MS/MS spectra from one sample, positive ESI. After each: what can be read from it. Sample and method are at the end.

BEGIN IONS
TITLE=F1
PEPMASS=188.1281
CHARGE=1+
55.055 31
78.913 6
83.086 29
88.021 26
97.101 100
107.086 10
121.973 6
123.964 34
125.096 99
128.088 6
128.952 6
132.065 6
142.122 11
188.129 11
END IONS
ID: Composition C9H18NO3+; not identified further. Confidence 1.00. RT 294 s.
Peak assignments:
  188.129 precursor
  142.122 C8H16NO+ (loss of CH2O2)
  132.065 C5H10NO3+ (loss of C4H8)
  125.096 C8H13O+ (loss of CH5NO2)
  107.086 C8H11+ (loss of CH7NO3)
  97.101 C7H13+ (loss of C2H5NO3)
  83.086 C6H11+ (loss of C3H7NO3)
  55.055 C4H7+ (loss of C5H11NO3)

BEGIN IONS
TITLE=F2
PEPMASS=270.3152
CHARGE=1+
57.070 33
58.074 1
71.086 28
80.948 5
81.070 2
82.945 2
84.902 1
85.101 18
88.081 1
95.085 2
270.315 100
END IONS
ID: Composition C18H40N+; not identified further. Likely class: Organonitrogen compounds. Confidence 1.00. RT 301 s.
Peak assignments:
  270.315 precursor
  85.101 C6H13+ (loss of C12H27N)
  71.086 C5H11+ (loss of C13H29N)
  57.070 C4H9+

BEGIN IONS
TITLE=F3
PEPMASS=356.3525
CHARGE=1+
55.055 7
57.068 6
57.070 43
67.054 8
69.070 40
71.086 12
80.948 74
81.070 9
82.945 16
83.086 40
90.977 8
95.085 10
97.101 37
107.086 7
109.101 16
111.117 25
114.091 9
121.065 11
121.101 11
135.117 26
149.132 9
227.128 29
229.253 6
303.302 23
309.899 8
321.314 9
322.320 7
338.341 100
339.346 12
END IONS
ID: Composition C22H46NO2+; not identified further. Confidence 1.00. RT 315 s.
Peak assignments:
  338.341 C22H44NO+ (loss of H2O)
  321.314 C22H41O+ (loss of H2O + NH3)
  229.253 C15H33O+ (loss of C7H13NO)
  149.132 C11H17+
  135.117 C10H15+
  121.101 C9H13+
  111.117 C8H15+
  109.101 C8H13+
  107.086 C8H11+
  97.101 C7H13+
  95.085 C7H11+
  83.086 C6H11+
  81.070 C6H9+
  71.086 C5H11+
  69.070 C5H9+
  67.054 C5H7+
  57.070 C4H9+
  55.055 C4H7+

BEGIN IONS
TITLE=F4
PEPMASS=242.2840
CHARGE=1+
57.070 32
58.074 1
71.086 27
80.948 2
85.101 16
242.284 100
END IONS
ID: Composition C16H36N+; not identified further. Likely class: Organonitrogen compounds. Confidence 1.00. RT 275 s.
Peak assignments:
  242.284 precursor
  85.101 C6H13+ (loss of C10H23N)
  71.086 C5H11+ (loss of C11H25N)
  57.070 C4H9+ (loss of C12H27N)

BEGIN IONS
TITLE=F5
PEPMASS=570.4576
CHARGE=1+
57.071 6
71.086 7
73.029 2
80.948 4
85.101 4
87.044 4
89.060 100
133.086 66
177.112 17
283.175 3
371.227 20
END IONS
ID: Ion C29H64NO9+, likely [M+NH4]+ of C29H60O9; structure open. Likely class: Organooxygen compounds. Confidence 0.96. RT 303 s.
Peak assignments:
  371.227 C16H35O9+ (loss of C13H29N)
  177.112 C8H17O4+
  133.086 C6H13O3+
  89.060 C4H9O2+
  87.044 C4H7O2+
  85.101 C6H13+
  71.086 C5H11+
  57.071 C4H9+
Chance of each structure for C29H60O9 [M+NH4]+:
  CCCCCCCCCCCC(C)OCCOCCOCCOCCOCCOCCOCCOCCO: 0.26
  CCCCCCCCCCCCCOCCOCCOCCOCCOCCOCCOCCOCCO: 0.14
  CCCCCCCCCCC(CC)OCCOCCOCCOCCOCCOCCOCCOCCO (in silico): 0.04
  CCCCCCC(CCCCCC)OCCOCCOCCOCCOCCOCCOCCOCCO (in silico): 0.03
  something else: 0.53

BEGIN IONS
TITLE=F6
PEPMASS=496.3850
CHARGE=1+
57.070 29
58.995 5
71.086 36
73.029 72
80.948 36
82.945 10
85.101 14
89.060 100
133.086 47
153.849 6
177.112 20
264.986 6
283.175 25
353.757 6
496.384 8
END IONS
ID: Ion C25H54NO8+, likely [M+NH4]+ of C25H50O8; structure open. Likely class: Carboxylic acids and derivatives. Confidence 0.92. RT 317 s.
Peak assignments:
  496.384 precursor
  283.175 C12H27O7+
  177.112 C8H17O4+
  133.086 C6H13O3+
  89.060 C4H9O2+
  85.101 C6H13+
  73.029 C3H5O2+
  71.086 C5H11+
  57.070 C4H9+
Chance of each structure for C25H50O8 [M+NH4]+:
  CCCCCCCCCCCCOCCOCCOCCOCCOCCOCCOC=O (in silico): 0.18
  something else: 0.82

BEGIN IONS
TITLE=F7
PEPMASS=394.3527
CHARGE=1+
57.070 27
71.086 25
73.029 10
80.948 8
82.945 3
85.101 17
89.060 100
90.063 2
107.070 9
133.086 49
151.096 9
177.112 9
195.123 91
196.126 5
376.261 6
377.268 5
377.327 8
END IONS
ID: Ion C21H48NO5+, likely [M+NH4]+ of C21H44O5; structure open. Likely class: Organooxygen compounds. Confidence 0.98. RT 305 s.
Peak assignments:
  377.327 C21H45O5+ (loss of NH3)
  195.123 C8H19O5+ (loss of C13H29N)
  151.096 C6H15O4+
  107.070 C4H11O3+
  85.101 C6H13+
  73.029 C3H5O2+
  71.086 C5H11+
  57.070 C4H9+
Chance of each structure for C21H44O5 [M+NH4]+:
  2-[2-[2-(2-tridecoxyethoxy)ethoxy]ethoxy]ethanol, CCCCCCCCCCCCCOCCOCCOCCOCCO: 0.30
  2-[2-[2-[2-(11-methyldodecoxy)ethoxy]ethoxy]ethoxy]ethanol, CC(C)CCCCCCCCCCOCCOCCOCCOCCO: 0.05
  something else: 0.65

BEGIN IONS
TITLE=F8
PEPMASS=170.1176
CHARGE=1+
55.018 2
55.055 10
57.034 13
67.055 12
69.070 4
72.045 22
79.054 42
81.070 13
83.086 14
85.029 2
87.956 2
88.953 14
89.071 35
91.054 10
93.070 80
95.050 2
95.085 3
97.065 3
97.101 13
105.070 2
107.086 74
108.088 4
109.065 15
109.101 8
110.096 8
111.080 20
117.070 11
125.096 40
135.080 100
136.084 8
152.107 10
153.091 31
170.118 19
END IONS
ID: Composition C9H16NO2+; not identified further. Confidence 1.00. RT 289 s.
Peak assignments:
  170.118 precursor
  153.091 C9H13O2+ (loss of NH3)
  152.107 C9H14NO+ (loss of H2O)
  135.080 C9H11O+ (loss of H2O + NH3)
  125.096 C8H13O+ (loss of CH3NO)
  117.070 C9H9+ (loss of 2 H2O + NH3)
  111.080 C7H11O+ (loss of C2H5NO)
  110.096 C7H12N+ (loss of C2H4O2)
  109.101 C8H13+ (loss of CH3NO2)
  109.065 C7H9O+ (loss of C2H7NO)
  107.086 C8H11+ (loss of CH5NO2)
  97.101 C7H13+ (loss of C2H3NO2)
  93.070 C7H9+ (loss of C2H7NO2)
  91.054 C7H7+ (loss of C2H9NO2)
  83.086 C6H11+ (loss of C3H5NO2)
  81.070 C6H9+ (loss of C3H7NO2)
  79.054 C6H7+ (loss of C3H9NO2)
  72.045 C3H6NO+ (loss of C6H10O)
  69.070 C5H9+ (loss of C4H7NO2)
  67.055 C5H7+ (loss of C4H9NO2)
  57.034 C3H5O+ (loss of C6H11NO)
  55.055 C4H7+ (loss of C5H9NO2)

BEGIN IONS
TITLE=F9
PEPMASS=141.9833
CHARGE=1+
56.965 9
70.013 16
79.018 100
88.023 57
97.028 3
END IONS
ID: No annotation. RT 279 s.

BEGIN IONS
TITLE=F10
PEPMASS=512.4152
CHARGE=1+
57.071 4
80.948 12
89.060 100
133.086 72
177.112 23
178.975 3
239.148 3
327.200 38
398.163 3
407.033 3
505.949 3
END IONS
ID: Ion C26H58NO8+, likely [M+NH4]+ of C26H54O8; structure open. Likely class: Organooxygen compounds. Confidence 0.96. RT 290 s.
Peak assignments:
  327.200 C14H31O8+ (loss of C12H27N)
  177.112 C8H17O4+
  133.086 C6H13O3+
  89.060 C4H9O2+
Chance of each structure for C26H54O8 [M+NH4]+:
  Dodecylheptaglycol, CCCCCCCCCCCCOCCOCCOCCOCCOCCOCCOCCO: 0.30
  CCCCCCCCCCC(C)OCCOCCOCCOCCOCCOCCOCCO (in silico): 0.05
  something else: 0.65

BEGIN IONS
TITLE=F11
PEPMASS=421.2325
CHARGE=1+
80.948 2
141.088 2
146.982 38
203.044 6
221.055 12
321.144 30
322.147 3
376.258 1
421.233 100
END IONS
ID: Ion C18H39NaO7P+, likely [M+Na]+ of C18H39O7P; structure open. Likely class: Organic phosphoric acids and derivatives. Confidence 1.00. RT 272 s.
Peak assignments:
  421.233 precursor
  321.144 C12H27NaO6P+ (loss of C6H12O)
  221.055 C6H15NaO5P+
  203.044 C6H13NaO4P+
  146.982 C2H5NaO4P+
  141.088 C6H14NaO2+
Chance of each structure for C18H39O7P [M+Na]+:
  Tri(butoxyethyl)phosphate, CCCCOCCOP(=O)(OCCOCCCC)OCCOCCCC: 0.17
  something else: 0.83

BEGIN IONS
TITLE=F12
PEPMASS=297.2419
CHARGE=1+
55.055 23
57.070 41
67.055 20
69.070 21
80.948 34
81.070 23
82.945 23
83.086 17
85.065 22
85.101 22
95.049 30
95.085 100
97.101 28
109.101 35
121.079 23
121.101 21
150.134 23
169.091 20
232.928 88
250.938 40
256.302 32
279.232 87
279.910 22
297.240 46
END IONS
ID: Composition C18H33O3+; not identified further. Confidence 0.99. RT 279 s.
Peak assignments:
  297.240 precursor
  279.232 C18H31O2+ (loss of H2O)
  121.101 C9H13+ (loss of C9H20O3)
  109.101 C8H13+ (loss of C10H20O3)
  97.101 C7H13+
  95.085 C7H11+
  95.049 C6H7O+
  85.101 C6H13+
  85.065 C5H9O+
  83.086 C6H11+
  81.070 C6H9+
  69.070 C5H9+
  67.055 C5H7+
  57.070 C4H9+
  55.055 C4H7+

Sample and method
Sample origin: Leptospira
Mass spectrometer: Q Exactive
Preparation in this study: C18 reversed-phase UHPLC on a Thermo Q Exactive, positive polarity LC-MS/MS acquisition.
Sample metadata: method: C18 RP-UHPLC Q Exactive positive mode
